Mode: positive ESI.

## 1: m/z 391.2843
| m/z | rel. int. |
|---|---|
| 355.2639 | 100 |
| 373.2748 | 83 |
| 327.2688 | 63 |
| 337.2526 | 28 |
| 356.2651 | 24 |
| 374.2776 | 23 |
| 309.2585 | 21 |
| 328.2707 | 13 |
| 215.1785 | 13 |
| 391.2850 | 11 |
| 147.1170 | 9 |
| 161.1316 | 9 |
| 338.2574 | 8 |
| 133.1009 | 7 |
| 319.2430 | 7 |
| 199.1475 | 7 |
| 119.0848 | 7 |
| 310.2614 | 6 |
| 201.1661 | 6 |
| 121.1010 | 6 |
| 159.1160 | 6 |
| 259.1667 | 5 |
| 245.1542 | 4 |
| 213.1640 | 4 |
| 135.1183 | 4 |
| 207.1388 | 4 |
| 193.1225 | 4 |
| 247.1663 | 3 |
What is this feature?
Level 3: C24H38O4 | [M+H]+ | 12-Ketolithocholic acid or isomer | CC(CCC(=O)O)C1CCC2C3CCC4CC(O)CCC4(C)C3CC(=O)C12C. Compound class: Lipids and lipid-like molecules > Steroids and steroid derivatives. Retention time: 3.7 min.
Peaks: 119.0848 C9H11+ | 121.1010 C9H13+ | 133.1009 C10H13+ | 147.1170 C11H15+ | 159.1160 C12H15+ | 161.1316 C12H17+ | 199.1475 C15H19+ | 213.1640 C16H21+ | 215.1785 C16H23+ | 245.1542 C16H21O2+ | 259.1667 C17H23O2+ | 309.2585 C23H33+ (CH6O4 lost) | 319.2430 C24H31+ (H8O4 lost) | 327.2688 C23H35O+ (CH2O2 + H2O lost) | 337.2526 C24H33O+ (3 H2O lost) | 355.2639 C24H35O2+ (2 H2O lost) | 373.2748 C24H37O3+ (H2O lost) | 391.2850 precursor

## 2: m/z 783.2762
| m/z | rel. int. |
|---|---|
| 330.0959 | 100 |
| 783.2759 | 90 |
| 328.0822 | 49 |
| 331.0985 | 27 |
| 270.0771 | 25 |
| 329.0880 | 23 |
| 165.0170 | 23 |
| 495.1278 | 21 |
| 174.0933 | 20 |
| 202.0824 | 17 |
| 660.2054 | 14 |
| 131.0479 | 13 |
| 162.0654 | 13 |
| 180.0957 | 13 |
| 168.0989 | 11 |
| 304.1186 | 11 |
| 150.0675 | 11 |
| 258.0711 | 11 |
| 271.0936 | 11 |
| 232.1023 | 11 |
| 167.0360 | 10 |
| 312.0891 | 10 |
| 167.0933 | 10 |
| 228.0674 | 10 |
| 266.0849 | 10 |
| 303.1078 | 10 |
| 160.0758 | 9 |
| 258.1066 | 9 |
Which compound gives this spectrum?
No confident match or formula. Retention time: 3.3 min.

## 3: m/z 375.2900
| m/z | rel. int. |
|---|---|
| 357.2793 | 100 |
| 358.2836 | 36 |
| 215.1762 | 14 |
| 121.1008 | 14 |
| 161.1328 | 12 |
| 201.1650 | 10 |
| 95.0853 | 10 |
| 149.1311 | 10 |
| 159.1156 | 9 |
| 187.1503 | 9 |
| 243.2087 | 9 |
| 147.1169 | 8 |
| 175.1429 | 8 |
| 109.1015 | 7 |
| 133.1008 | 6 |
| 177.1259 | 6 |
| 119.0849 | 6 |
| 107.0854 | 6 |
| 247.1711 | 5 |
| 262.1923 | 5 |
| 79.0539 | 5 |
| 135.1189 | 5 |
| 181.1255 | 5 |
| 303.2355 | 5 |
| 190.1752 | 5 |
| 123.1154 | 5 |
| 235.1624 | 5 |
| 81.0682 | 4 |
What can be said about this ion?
Composition C24H39O3+; not identified further. Class: Steroids and steroid derivatives. Estimated probability 1.00. Retention time: 3.8 min.
Peaks: 79.0539 C6H7+ | 95.0853 C7H11+ | 107.0854 C8H11+ | 109.1015 C8H13+ | 119.0849 C9H11+ | 121.1008 C9H13+ | 123.1154 C9H15+ | 133.1008 C10H13+ | 147.1169 C11H15+ | 149.1311 C11H17+ | 159.1156 C12H15+ | 161.1328 C12H17+ | 177.1259 C12H17O+ | 243.2087 C18H27+ | 357.2793 C24H37O2+ (H2O lost)

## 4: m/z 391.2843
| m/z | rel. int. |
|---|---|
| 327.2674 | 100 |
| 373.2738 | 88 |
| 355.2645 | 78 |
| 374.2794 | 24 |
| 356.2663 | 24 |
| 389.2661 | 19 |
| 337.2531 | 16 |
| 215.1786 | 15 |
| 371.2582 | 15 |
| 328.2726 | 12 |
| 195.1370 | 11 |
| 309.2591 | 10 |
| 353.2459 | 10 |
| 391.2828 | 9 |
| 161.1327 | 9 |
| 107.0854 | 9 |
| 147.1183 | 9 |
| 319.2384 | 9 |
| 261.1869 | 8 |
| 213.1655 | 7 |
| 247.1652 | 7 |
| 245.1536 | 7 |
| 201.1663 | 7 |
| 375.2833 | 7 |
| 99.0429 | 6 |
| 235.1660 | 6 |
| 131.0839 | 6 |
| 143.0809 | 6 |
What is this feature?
Composition C24H39O4+; not identified further. Estimated probability 1.00. Retention time: 3.6 min.
Peaks: 99.0429 C5H7O2+ | 107.0854 C8H11+ | 161.1327 C12H17+ | 195.1370 C12H19O2+ | 215.1786 C16H23+ | 245.1536 C16H21O2+ | 327.2674 C23H35O+ (CH2O2 + H2O lost) | 337.2531 C24H33O+ (3 H2O lost) | 355.2645 C24H35O2+ (2 H2O lost) | 373.2738 C24H37O3+ (H2O lost) | 391.2828 precursor

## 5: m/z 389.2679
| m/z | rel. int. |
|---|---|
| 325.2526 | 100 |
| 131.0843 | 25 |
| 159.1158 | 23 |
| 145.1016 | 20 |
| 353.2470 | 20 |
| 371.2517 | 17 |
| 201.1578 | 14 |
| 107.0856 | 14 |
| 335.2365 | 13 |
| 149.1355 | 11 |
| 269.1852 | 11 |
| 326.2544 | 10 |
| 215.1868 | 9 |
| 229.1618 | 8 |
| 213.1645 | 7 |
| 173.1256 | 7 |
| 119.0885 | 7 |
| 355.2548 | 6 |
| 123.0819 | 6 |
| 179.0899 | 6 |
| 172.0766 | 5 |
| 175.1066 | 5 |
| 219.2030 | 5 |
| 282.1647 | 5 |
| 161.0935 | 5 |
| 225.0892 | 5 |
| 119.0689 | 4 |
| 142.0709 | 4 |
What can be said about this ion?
Composition C24H37O4+; not identified further. Estimated probability 0.99. Retention time: 3.8 min.
Peaks: 107.0856 C8H11+ | 119.0689 C5H11O3+ | 131.0843 C10H11+ | 145.1016 C11H13+ | 159.1158 C12H15+ | 213.1645 C16H21+ | 325.2526 C23H33O+ (CH2O2 + H2O lost) | 335.2365 C24H31O+ (3 H2O lost) | 353.2470 C24H33O2+ (2 H2O lost)

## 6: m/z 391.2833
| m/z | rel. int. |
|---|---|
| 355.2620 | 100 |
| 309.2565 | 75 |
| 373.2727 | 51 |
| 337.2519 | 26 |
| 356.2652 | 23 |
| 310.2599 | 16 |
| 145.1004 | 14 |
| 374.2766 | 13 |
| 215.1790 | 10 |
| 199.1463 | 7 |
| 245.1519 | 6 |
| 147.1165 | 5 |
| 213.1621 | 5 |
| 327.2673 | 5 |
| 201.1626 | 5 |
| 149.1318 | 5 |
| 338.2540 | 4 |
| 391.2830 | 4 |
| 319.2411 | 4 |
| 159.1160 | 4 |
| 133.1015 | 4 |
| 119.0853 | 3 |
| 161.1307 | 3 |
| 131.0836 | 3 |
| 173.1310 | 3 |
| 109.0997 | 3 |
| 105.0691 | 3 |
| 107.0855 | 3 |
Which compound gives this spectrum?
Neutral formula C24H38O4 ([M+H]+); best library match 12-Ketolithocholic acid, SMILES CC(CCC(=O)O)C1CCC2C3CCC4CC(O)CCC4(C)C3CC(=O)C12C. Compound class: Steroids and steroid derivatives. Retention time: 3.9 min.
Peaks: 105.0691 C8H9+ | 107.0855 C8H11+ | 109.0997 C8H13+ | 119.0853 C9H11+ | 133.1015 C10H13+ | 145.1004 C11H13+ | 147.1165 C11H15+ | 149.1318 C11H17+ | 159.1160 C12H15+ | 173.1310 C13H17+ | 199.1463 C15H19+ | 201.1626 C15H21+ | 213.1621 C16H21+ | 215.1790 C16H23+ | 245.1519 C16H21O2+ | 309.2565 C23H33+ (CH6O4 lost) | 319.2411 C24H31+ (H8O4 lost) | 327.2673 C23H35O+ (CH2O2 + H2O lost) | 337.2519 C24H33O+ (3 H2O lost) | 355.2620 C24H35O2+ (2 H2O lost) | 373.2727 C24H37O3+ (H2O lost) | 391.2830 precursor

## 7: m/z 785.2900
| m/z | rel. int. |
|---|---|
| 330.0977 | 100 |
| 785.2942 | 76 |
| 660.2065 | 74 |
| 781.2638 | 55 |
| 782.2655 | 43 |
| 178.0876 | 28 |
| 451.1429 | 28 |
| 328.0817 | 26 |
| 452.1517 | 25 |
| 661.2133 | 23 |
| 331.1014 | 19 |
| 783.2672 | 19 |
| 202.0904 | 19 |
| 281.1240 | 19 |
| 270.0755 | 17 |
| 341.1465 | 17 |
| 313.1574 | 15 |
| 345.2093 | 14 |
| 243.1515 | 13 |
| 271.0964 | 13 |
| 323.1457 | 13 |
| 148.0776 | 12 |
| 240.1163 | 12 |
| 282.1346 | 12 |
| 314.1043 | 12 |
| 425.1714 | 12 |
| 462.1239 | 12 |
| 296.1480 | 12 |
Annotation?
Unassigned. Retention time: 3.4 min.

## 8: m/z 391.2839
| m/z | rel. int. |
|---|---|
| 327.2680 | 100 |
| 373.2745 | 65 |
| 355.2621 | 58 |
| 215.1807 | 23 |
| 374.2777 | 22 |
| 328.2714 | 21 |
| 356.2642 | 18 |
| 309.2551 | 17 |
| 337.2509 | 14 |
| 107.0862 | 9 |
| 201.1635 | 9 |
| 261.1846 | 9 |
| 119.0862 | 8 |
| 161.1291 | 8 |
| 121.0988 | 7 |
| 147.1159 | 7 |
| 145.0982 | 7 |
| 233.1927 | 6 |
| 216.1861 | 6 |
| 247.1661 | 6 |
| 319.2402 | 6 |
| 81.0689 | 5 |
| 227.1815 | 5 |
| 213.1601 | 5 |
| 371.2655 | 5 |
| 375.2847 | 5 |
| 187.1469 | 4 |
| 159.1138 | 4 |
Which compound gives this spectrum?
[M+H]+ of C24H38O4. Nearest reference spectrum 12-Ketolithocholic acid, CC(CCC(=O)O)C1CCC2C3CCC4CC(O)CCC4(C)C3CC(=O)C12C; the fit is partial, so an isomer is as likely. Retention time: 3.6 min.
Peaks: 107.0862 C8H11+ | 119.0862 C9H11+ | 147.1159 C11H15+ | 187.1469 C14H19+ | 201.1635 C15H21+ | 261.1846 C17H25O2+ | 309.2551 C23H33+ (CH6O4 lost) | 319.2402 C24H31+ (H8O4 lost) | 327.2680 C23H35O+ (CH2O2 + H2O lost) | 337.2509 C24H33O+ (3 H2O lost) | 355.2621 C24H35O2+ (2 H2O lost) | 373.2745 C24H37O3+ (H2O lost)

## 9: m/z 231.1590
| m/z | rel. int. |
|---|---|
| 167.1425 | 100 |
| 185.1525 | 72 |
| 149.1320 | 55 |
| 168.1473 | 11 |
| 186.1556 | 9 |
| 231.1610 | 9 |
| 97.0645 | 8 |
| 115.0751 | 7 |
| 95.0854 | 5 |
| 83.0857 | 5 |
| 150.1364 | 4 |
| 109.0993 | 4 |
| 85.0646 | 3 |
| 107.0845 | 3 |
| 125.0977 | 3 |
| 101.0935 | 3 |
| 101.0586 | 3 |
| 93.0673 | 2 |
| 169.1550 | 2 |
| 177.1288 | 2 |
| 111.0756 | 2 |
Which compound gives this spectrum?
Likely formula C12H22O4 ([M+H]+, ion C12H23O4+). Estimated probability 0.99. Retention time: 3.1 min.
Peaks: 83.0857 C6H11+ | 95.0854 C7H11+ | 97.0645 C6H9O+ | 115.0751 C6H11O2+ | 149.1320 C11H17+ (CH6O4 lost) | 167.1425 C11H19O+ (CH2O2 + H2O lost) | 185.1525 C11H21O2+ (CH2O2 lost) | 231.1610 precursor

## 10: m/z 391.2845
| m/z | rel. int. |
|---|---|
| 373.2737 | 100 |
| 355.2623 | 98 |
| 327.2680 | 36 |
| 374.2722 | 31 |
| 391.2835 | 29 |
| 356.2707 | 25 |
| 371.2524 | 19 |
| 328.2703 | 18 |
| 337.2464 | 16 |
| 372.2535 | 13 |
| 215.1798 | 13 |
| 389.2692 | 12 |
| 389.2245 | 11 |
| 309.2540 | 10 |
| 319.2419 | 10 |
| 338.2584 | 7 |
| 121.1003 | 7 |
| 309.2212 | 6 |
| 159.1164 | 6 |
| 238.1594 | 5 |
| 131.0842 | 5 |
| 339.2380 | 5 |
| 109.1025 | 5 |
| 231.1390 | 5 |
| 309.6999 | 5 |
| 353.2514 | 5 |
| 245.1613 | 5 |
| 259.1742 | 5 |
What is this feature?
Composition C24H39O4+; not identified further. Class: Steroids and steroid derivatives. Estimated probability 1.00. Retention time: 3.7 min.
Peaks: 121.1003 C9H13+ | 131.0842 C10H11+ | 159.1164 C12H15+ | 215.1798 C16H23+ | 309.2212 C22H29O+ (C2H10O3 lost) | 319.2419 C24H31+ (H8O4 lost) | 327.2680 C23H35O+ (CH2O2 + H2O lost) | 355.2623 C24H35O2+ (2 H2O lost) | 356.2707 C24H36O2+• | 373.2737 C24H37O3+ (H2O lost) | 391.2835 precursor

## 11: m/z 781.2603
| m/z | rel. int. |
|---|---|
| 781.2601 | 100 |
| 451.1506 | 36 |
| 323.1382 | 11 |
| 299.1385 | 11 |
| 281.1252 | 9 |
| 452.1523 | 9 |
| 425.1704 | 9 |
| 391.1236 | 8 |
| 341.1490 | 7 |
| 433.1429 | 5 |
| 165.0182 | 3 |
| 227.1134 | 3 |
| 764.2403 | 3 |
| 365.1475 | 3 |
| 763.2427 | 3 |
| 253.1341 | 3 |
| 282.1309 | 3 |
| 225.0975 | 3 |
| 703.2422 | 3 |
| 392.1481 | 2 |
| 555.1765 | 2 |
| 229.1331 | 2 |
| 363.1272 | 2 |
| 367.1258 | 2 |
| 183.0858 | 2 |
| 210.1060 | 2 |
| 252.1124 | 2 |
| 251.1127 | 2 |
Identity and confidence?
Unknown. Retention time: 4.1 min.

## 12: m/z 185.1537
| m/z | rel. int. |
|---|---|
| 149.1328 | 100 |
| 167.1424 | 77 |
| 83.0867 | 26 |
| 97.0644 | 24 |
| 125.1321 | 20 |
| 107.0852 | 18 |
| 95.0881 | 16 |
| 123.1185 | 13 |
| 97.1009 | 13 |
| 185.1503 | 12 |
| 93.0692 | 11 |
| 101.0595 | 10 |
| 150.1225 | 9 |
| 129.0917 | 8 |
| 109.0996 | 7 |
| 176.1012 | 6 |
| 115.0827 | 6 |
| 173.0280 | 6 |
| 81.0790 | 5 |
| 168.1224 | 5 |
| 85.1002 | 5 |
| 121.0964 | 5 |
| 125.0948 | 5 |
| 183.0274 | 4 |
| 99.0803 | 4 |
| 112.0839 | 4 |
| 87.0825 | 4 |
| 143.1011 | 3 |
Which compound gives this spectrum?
Composition C11H21O2+; not identified further. Class: Lactones. Estimated probability 1.00. Co-elutes with scan 9, which gives this ion as a fragment: possibly formed in the source. Retention time: 3.1 min.
Peaks: 85.1002 C6H13+ | 93.0692 C7H9+ (C4H12O2 lost) | 97.0644 C6H9O+ (C5H12O lost) | 97.1009 C7H13+ (C4H8O2 lost) | 101.0595 C5H9O2+ (C6H12 lost) | 107.0852 C8H11+ (C3H10O2 lost) | 125.0948 C8H13O+ (C3H8O lost) | 125.1321 C9H17+ (C2H4O2 lost) | 129.0917 C7H13O2+ (C4H8 lost) | 149.1328 C11H17+ (2 H2O lost) | 167.1424 C11H19O+ (H2O lost)

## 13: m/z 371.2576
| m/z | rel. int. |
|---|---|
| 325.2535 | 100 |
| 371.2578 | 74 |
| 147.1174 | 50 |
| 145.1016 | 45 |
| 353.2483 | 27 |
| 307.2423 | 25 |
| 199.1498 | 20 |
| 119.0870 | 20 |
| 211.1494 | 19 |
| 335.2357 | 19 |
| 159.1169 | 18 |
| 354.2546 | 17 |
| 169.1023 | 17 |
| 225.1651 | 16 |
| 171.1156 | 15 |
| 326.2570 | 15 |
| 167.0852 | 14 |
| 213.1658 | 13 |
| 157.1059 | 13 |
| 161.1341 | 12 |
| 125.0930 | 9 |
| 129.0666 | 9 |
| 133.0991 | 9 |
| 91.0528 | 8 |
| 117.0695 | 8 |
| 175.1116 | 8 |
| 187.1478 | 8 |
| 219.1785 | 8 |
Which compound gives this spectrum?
Composition C24H35O3+; not identified further. Class: Steroids and steroid derivatives. Estimated probability 1.00. Retention time: 3.9 min.
Peaks: 91.0528 C7H7+ | 117.0695 C9H9+ | 145.1016 C11H13+ | 147.1174 C11H15+ | 159.1169 C12H15+ | 167.0852 C13H11+ | 171.1156 C13H15+ | 175.1116 C12H15O+ | 187.1478 C14H19+ | 307.2423 C23H31+ (CH2O2 + H2O lost) | 325.2535 C23H33O+ (CH2O2 lost) | 335.2357 C24H31O+ (2 H2O lost) | 353.2483 C24H33O2+ (H2O lost) | 354.2546 C24H34O2+• | 371.2578 precursor

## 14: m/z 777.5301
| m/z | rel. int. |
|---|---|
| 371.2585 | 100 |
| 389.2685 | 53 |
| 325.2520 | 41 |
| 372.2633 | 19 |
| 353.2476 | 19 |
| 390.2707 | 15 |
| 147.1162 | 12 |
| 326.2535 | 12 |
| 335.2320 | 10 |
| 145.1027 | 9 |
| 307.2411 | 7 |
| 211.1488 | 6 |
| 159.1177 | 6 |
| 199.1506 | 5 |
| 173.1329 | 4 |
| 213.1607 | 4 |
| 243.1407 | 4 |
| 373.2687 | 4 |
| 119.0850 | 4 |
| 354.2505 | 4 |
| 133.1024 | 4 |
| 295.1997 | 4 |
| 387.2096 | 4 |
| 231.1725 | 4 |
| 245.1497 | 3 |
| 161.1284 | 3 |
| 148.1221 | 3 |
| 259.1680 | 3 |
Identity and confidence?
Composition C48H73O8+; not identified further. Class: Steroids and steroid derivatives. Estimated probability 1.00. Retention time: 4.0 min.
Peaks: 147.1162 C11H15+ | 173.1329 C13H17+ | 211.1488 C16H19+ | 307.2411 C23H31+ | 325.2520 C23H33O+ | 353.2476 C24H33O2+ | 371.2585 C24H35O3+ | 389.2685 C24H37O4+

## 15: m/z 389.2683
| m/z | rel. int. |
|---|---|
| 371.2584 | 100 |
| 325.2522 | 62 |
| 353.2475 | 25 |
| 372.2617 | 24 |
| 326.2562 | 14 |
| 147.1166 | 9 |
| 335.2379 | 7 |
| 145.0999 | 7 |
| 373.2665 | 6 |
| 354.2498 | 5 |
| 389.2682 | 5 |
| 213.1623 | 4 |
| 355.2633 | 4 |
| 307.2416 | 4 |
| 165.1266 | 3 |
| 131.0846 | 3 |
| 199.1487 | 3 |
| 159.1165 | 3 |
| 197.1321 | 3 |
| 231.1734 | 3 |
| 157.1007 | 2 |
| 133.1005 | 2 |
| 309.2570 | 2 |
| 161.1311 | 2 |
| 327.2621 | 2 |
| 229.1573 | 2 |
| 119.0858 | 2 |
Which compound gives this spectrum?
Composition C24H37O4+; not identified further. Class: Steroids and steroid derivatives. Estimated probability 1.00. Retention time: 3.9 min.
Peaks: 145.0999 C11H13+ | 147.1166 C11H15+ | 325.2522 C23H33O+ (CH2O2 + H2O lost) | 335.2379 C24H31O+ (3 H2O lost) | 353.2475 C24H33O2+ (2 H2O lost) | 371.2584 C24H35O3+ (H2O lost) | 389.2682 precursor

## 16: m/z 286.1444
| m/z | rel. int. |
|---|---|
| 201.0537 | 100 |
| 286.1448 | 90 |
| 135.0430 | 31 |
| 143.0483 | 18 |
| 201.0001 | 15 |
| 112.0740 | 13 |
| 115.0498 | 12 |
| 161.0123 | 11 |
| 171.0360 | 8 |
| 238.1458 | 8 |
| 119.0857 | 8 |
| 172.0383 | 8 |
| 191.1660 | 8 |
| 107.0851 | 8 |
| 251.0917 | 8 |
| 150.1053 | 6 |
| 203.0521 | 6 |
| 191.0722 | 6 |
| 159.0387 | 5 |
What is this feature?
Composition C17H20NO3+; not identified further. Estimated probability 0.92. Retention time: 3.8 min.
Peaks: 107.0851 C8H11+ | 119.0857 C9H11+ | 135.0430 C8H7O2+ | 143.0483 C10H7O+ | 172.0383 C10H6NO2+ | 201.0537 C12H9O3+ (C5H11N lost) | 286.1448 precursor

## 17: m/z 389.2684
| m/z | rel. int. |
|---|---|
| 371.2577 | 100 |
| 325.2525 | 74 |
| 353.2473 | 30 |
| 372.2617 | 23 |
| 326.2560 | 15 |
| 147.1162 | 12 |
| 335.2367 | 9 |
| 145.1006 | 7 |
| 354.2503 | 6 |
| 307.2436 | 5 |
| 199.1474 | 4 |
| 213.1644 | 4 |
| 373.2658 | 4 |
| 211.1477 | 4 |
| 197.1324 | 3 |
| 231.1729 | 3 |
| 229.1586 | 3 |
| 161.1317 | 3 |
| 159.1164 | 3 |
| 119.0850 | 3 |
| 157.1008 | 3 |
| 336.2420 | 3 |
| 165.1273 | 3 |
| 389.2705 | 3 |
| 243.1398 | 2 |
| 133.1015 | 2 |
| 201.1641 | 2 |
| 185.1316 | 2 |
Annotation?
Composition C24H37O4+; not identified further. Class: Steroids and steroid derivatives. Estimated probability 1.00. Retention time: 3.9 min.
Peaks: 145.1006 C11H13+ | 147.1162 C11H15+ | 199.1474 C15H19+ | 213.1644 C16H21+ | 325.2525 C23H33O+ (CH2O2 + H2O lost) | 335.2367 C24H31O+ (3 H2O lost) | 353.2473 C24H33O2+ (2 H2O lost) | 371.2577 C24H35O3+ (H2O lost) | 389.2705 precursor

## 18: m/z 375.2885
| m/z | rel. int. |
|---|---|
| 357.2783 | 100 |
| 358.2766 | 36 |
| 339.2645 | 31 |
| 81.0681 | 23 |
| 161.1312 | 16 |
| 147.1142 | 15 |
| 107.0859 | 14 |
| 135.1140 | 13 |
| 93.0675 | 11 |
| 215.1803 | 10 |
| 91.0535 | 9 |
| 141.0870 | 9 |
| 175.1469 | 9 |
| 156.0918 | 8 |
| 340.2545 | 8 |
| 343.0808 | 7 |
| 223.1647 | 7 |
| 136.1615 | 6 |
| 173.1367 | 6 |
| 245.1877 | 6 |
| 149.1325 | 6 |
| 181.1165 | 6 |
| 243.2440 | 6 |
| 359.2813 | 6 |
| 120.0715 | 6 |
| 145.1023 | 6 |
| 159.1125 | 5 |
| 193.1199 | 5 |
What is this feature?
Composition C24H39O3+; not identified further. Class: Steroids and steroid derivatives. Estimated probability 1.00. Retention time: 3.8 min.
Peaks: 91.0535 C7H7+ | 107.0859 C8H11+ | 149.1325 C11H17+ | 161.1312 C12H17+ | 175.1469 C13H19+ | 245.1877 C17H25O+ | 357.2783 C24H37O2+ (H2O lost)

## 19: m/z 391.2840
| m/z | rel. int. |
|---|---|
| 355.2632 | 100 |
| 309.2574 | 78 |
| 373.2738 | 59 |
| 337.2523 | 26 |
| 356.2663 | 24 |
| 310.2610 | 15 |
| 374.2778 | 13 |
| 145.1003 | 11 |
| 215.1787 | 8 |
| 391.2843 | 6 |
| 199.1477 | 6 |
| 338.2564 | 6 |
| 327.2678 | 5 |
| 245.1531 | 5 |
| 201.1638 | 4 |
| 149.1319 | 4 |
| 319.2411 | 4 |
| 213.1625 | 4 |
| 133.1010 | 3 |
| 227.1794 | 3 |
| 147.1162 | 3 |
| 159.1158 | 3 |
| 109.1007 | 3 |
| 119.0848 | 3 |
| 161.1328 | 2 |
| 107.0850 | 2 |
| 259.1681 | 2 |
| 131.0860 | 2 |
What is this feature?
Level 2: 12-Ketolithocholic acid | C24H38O4 | [M+H]+ | C1(=O)CC2C(CCC3CC(O)CCC32C)C2CCC(C(C)CCC(=O)O)C12C A positional isomer or stereoisomer could give the same spectrum. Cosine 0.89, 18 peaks. Retention time: 3.9 min.
Peaks: 145.1003 C11H13+ | 149.1319 C11H17+ | 161.1328 C12H17+ | 199.1477 C15H19+ | 201.1638 C15H21+ | 213.1625 C16H21+ | 215.1787 C16H23+ | 227.1794 C17H23+ | 245.1531 C16H21O2+ | 259.1681 C17H23O2+ | 309.2574 C23H33+ (CH6O4 lost) | 319.2411 C24H31+ (H8O4 lost) | 327.2678 C23H35O+ (CH2O2 + H2O lost) | 337.2523 C24H33O+ (3 H2O lost) | 355.2632 C24H35O2+ (2 H2O lost) | 373.2738 C24H37O3+ (H2O lost) | 391.2843 precursor

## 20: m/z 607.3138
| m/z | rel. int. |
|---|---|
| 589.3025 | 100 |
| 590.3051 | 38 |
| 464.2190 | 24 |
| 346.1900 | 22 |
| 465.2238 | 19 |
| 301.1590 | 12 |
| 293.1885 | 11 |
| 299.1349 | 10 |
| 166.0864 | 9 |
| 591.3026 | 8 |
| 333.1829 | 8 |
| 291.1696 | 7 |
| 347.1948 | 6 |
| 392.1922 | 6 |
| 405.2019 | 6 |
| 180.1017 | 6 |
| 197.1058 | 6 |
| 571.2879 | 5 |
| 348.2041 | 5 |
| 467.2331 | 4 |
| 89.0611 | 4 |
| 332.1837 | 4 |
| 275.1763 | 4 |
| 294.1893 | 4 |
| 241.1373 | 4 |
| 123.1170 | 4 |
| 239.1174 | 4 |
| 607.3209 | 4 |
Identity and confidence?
Likely formula C33H42N4O7 ([M+H]+, ion C33H43N4O7+). Estimated probability 0.95. Retention time: 3.1 min.
Peaks: 166.0864 C9H12NO2+ | 180.1017 C10H14NO2+ | 197.1058 C13H13N2+ | 275.1763 C16H23N2O2+ | 291.1696 C16H23N2O3+ | 293.1885 C21H25O+ | 299.1349 C12H19N4O5+ | 301.1590 C22H21O+ | 332.1837 C19H26NO4+ | 333.1829 C23H25O2+ | 346.1900 C22H24N3O+ | 348.2041 C22H26N3O+ | 465.2238 C28H33O6+ | 467.2331 C30H31N2O3+ | 571.2879 C33H39N4O5+ (2 H2O lost) | 589.3025 C33H41N4O6+ (H2O lost)

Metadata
Source: Homo sapiens
Mass spectrometer: maXis
This injection: material: feces; method: reverse phase C18, ESI positive, maXis II; extract: methanol-water (1:1); clinical group: healthy
Data set: twin study
Accession: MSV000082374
